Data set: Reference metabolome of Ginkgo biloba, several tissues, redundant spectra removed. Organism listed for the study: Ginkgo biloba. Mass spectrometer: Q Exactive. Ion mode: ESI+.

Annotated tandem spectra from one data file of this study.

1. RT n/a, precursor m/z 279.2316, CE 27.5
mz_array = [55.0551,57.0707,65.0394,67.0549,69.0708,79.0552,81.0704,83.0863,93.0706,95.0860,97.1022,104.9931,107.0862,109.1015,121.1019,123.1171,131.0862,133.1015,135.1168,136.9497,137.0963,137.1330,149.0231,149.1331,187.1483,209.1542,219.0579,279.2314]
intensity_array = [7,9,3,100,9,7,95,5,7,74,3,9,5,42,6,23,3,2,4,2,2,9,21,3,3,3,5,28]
annotation = ["C4H7+","C4H9+","","C5H7+","C5H9+","C6H7+","C6H9+","C6H11+","C7H9+","C7H11+","","","C8H11+","C8H13+","C9H13+","C9H15+","","","","","","C10H17+","","","","","","C18H31O2+ (precursor)"]
Interpretation: Ion formula C18H31O2+; adduct and structure open. Estimated probability 1.00.

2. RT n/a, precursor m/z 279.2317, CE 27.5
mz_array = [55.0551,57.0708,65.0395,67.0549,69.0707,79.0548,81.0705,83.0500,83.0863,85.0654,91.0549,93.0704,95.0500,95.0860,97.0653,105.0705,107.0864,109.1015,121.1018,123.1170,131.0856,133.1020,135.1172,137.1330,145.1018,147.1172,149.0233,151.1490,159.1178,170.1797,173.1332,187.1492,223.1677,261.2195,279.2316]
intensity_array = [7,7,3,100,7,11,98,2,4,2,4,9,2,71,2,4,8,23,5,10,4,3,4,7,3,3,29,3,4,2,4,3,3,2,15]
annotation = ["C4H7+","C4H9+","","C5H7+","C5H9+","C6H7+","C6H9+","","","","","C7H9+","","C7H11+","","C8H9+","C8H11+","C8H13+","C9H13+","C9H15+","","","","C10H17+","","","","","","","","","","","C18H31O2+ (precursor)"]
Interpretation: Ion formula C18H31O2+; adduct and structure open. Estimated probability 1.00.

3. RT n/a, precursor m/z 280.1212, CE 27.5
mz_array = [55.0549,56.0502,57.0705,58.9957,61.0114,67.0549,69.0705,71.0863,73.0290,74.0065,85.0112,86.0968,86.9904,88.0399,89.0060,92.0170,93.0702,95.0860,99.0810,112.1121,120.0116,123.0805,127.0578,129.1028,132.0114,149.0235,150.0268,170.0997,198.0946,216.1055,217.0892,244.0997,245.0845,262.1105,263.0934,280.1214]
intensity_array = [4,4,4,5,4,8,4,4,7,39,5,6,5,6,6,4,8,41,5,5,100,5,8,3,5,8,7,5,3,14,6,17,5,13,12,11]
annotation = ["","C3H6N+","","C2H3S+","","C5H7+","C5H9+","C5H11+","C3H5O2+","C2H4NS+","C4H5S+","C5H12N+","C3H3OS+","C3H6NO2+","C3H5OS+","","C7H9+","C7H11+","C6H11O+","C7H14N+","C3H6NO2S+","C8H11O+","C7H11S+","","C4H6NO2S+","C8H5O3+","","C9H16NS+","","C10H18NO2S+ (loss of CH2O2 + H2O)","C10H17O3S+ (loss of CH5NO2)","C11H18NO3S+ (loss of 2 H2O)","C11H17O4S+ (loss of H2O + NH3)","C11H20NO4S+ (loss of H2O)","","C11H22NO5S+ (precursor)"]
Interpretation: Likely formula C11H21NO5S ([M+H]+, ion C11H22NO5S+). Class: Carboxylic acids and derivatives. Estimated probability 0.96.
Candidates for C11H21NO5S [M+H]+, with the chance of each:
CCCCCC(O)C(SCC(N)C(=O)O)C(=O)O (in silico) 0.15
other 0.85

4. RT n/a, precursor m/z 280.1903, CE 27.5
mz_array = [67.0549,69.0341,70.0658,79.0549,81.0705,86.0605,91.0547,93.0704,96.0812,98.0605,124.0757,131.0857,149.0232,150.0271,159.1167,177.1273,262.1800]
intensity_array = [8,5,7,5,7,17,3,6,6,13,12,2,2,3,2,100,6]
annotation = ["C5H7+","C4H5O+","C4H8N+","C6H7+","C6H9+","C4H8NO+","","C7H9+","C6H10N+","C5H8NO+","C7H10NO+","","","","","C12H17O+","C16H24NO2+ (loss of H2O)"]
Interpretation: Ion formula C16H26NO3+; adduct and structure open. Estimated probability 1.00.

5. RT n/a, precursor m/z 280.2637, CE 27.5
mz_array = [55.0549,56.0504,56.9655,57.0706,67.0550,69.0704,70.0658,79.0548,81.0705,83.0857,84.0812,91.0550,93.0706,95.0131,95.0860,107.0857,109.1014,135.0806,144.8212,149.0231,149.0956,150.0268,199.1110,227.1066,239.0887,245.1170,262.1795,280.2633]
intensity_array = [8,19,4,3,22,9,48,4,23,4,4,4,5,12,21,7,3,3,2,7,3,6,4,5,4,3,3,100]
annotation = ["C4H7+","C3H6N+","","C4H9+","C5H7+","C5H9+","C4H8N+","C6H7+","C6H9+","C6H11+","C5H10N+","C7H7+","C7H9+","","C7H11+","C8H11+","C8H13+","C9H11O+","","","C10H13O+","","","","","","","C18H34NO+ (precursor)"]
Interpretation: Ion formula C18H34NO+; adduct and structure open. Estimated probability 0.96.

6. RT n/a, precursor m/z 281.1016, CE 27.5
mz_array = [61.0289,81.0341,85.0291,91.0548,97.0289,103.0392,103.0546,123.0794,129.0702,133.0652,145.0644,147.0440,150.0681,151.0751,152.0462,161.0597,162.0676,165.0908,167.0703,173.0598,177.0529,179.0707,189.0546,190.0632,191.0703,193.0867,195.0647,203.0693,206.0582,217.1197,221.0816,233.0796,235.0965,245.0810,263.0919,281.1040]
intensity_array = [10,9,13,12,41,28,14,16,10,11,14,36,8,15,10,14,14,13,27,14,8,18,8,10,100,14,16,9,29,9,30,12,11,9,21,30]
annotation = ["C2H5O2+","C5H5O+","C4H5O2+","C7H7+","C5H5O2+","C4H7O3+","C8H7+","","C10H9+","C9H9O+","C10H9O+","C9H7O2+","","C9H11O2+","","C10H9O2+","C10H10O2+•","C10H13O2+","C9H11O3+","C11H9O2+","","C10H11O3+","C11H9O3+ (loss of C3H8O3)","","C11H11O3+ (loss of C3H6O3)","C11H13O3+ (loss of C3H4O3)","C10H11O4+ (loss of C4H6O2)","","C11H10O4+•","","C12H13O4+ (loss of C2H4O2)","","C13H15O4+ (loss of CH2O2)","C14H13O4+ (loss of 2 H2O)","C14H15O5+ (loss of H2O)","C14H17O6+ (precursor)"]
Interpretation: Ion formula C14H17O6+; adduct and structure open. Estimated probability 0.90.

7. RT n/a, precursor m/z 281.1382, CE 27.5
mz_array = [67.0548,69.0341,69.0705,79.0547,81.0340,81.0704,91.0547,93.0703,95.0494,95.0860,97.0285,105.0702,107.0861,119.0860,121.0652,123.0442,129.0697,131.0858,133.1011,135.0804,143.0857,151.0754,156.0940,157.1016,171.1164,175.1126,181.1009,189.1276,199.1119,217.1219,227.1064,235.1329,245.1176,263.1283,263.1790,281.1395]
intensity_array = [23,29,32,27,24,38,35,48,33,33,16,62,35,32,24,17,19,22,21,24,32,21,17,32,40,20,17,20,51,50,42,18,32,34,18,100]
annotation = ["C5H7+","C4H5O+","C5H9+","C6H7+","C5H5O+","C6H9+","C7H7+","C7H9+","C6H7O+","C7H11+","C5H5O2+","C8H9+","C8H11+","C9H11+","C8H9O+","C7H7O2+","C10H9+","C10H11+","C10H13+","C9H11O+","C11H11+","C9H11O2+","C12H12+•","C12H13+","C13H15+","C12H15O+","C14H13+","C13H17O+ (loss of C2H4O4)","C14H15O+ (loss of CH6O4)","C14H17O2+ (loss of CH2O2 + H2O)","C15H15O2+ (loss of 3 H2O)","C14H19O3+ (loss of CH2O2)","C15H17O3+ (loss of 2 H2O)","C15H19O4+ (loss of H2O)","","C15H21O5+ (precursor)"]
Interpretation: Likely formula C15H20O5 ([M+H]+, ion C15H21O5+). Estimated probability 0.84.

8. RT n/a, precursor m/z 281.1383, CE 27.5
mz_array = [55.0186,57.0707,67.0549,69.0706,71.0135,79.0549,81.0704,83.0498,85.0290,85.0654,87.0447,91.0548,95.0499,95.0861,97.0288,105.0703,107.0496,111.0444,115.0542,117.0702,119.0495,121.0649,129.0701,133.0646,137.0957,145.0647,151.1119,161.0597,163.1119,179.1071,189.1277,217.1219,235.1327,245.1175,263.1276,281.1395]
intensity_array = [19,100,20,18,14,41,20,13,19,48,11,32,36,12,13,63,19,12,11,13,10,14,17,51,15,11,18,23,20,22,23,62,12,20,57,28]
annotation = ["C3H3O+","C4H9+","C5H7+","C5H9+","C3H3O2+","C6H7+","C6H9+","C5H7O+","C4H5O2+","C5H9O+","C4H7O2+","C7H7+","C6H7O+","C7H11+","C5H5O2+","C8H9+","C7H7O+","C6H7O2+","C9H7+","C9H9+","C8H7O+","C8H9O+","C10H9+","C9H9O+","C9H13O+","C10H9O+","C10H15O+","C10H9O2+","C11H15O+","C11H15O2+","C13H17O+ (loss of C2H4O4)","C14H17O2+ (loss of CH2O2 + H2O)","C14H19O3+ (loss of CH2O2)","C15H17O3+ (loss of 2 H2O)","C15H19O4+ (loss of H2O)","C15H21O5+ (precursor)"]
Interpretation: Ion formula C15H21O5+; adduct and structure open. Estimated probability 0.99.

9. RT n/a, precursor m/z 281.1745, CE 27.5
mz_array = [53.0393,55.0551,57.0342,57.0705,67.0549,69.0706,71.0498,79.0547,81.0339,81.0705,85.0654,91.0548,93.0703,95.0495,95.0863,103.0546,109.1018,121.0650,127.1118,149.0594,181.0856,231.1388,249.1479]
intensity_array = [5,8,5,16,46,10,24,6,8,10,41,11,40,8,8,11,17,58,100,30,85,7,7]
annotation = ["C4H5+","C4H7+","C3H5O+","C4H9+","C5H7+","C5H9+","C4H7O+","C6H7+","C5H5O+","C6H9+","C5H9O+","C7H7+","C7H9+","C6H7O+","C7H11+","C8H7+","C8H13+","C8H9O+","C8H15O+","C9H9O2+","C10H13O3+","C15H19O2+ (loss of CH6O2)","C15H21O3+ (loss of CH4O)"]
Interpretation: Likely formula C16H24O4 ([M+H]+, ion C16H25O4+). Estimated probability 0.96.

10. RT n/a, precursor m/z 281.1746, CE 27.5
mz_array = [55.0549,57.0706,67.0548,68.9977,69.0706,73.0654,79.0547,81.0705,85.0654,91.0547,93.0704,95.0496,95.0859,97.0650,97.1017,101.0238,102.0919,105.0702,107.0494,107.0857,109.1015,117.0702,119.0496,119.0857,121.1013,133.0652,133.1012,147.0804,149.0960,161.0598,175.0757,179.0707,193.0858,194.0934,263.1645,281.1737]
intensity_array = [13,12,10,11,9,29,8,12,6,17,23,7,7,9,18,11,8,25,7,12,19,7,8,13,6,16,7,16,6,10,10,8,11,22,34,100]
annotation = ["C4H7+","C4H9+","C5H7+","C3HO2+","C5H9+","C4H9O+","C6H7+","C6H9+","C5H9O+","C7H7+","C7H9+","C6H7O+","C7H11+","C6H9O+","C7H13+","C4H5O3+","","C8H9+","C7H7O+","C8H11+","C8H13+","C9H9+","C8H7O+","C9H11+","C9H13+","C9H9O+","C10H13+","C10H11O+","C10H13O+","","","C10H11O3+","C11H13O3+ (loss of C5H12O)","C11H14O3+•","C16H23O3+ (loss of H2O)","C16H25O4+ (precursor)"]
Interpretation: Likely formula C16H24O4 ([M+H]+, ion C16H25O4+). Estimated probability 0.85.
Candidates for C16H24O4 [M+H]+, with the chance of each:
CC1CCCC=CC2CC(O)CC2C(O)C=CC(=O)O1 0.30
CCC(C)(O)CC(C)C=C(C)c1cc(=O)cc(OC)o1 (in silico) 0.04
COc1cc(=O)cc(C(C)=CC(C)CC(C)CCO)o1 0.04
other 0.62

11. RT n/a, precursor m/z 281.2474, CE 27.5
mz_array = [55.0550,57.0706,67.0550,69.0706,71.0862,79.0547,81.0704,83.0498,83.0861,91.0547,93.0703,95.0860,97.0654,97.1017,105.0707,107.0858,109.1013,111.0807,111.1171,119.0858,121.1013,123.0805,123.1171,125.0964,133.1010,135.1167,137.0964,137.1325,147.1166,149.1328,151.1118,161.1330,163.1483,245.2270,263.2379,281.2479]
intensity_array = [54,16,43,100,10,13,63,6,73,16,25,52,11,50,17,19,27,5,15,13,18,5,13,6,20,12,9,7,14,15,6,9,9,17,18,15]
annotation = ["C4H7+","C4H9+","C5H7+","C5H9+","C5H11+","C6H7+","C6H9+","C5H7O+","C6H11+","C7H7+","C7H9+","C7H11+","C6H9O+","C7H13+","C8H9+","C8H11+","C8H13+","C7H11O+","C8H15+","C9H11+","C9H13+","C8H11O+","C9H15+","C8H13O+","C10H13+","C10H15+","C9H13O+","C10H17+","C11H15+","C11H17+","C10H15O+","","C12H19+","C18H29+ (loss of 2 H2O)","C18H31O+ (loss of H2O)","C18H33O2+ (precursor)"]
Interpretation: Ion formula C18H33O2+; adduct and structure open. Estimated probability 1.00.

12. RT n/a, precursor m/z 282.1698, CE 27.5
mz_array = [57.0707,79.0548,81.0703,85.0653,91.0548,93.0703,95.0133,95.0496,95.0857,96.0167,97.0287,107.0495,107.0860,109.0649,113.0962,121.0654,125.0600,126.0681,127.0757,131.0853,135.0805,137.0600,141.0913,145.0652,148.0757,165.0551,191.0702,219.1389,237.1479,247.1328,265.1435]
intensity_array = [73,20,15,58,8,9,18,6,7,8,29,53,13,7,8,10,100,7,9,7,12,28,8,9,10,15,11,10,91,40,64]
annotation = ["C4H9+","C6H7+","C6H9+","C5H9O+","C7H7+","C7H9+","C5H3O2+","C6H7O+","C7H11+","","C5H5O2+","C7H7O+","C8H11+","C7H9O+","C7H13O+","C8H9O+","C7H9O2+","","C7H11O2+","C10H11+","C9H11O+","C8H9O2+","C8H13O2+","C10H9O+","","C9H9O3+","","C14H19O2+ (loss of CH5NO2)","C14H21O3+ (loss of CH3NO)","C15H19O3+ (loss of H2O + NH3)","C15H21O4+ (loss of NH3)"]
Interpretation: Likely formula C15H20O4 ([M+NH4]+, ion C15H24NO4+). Estimated probability 0.92.
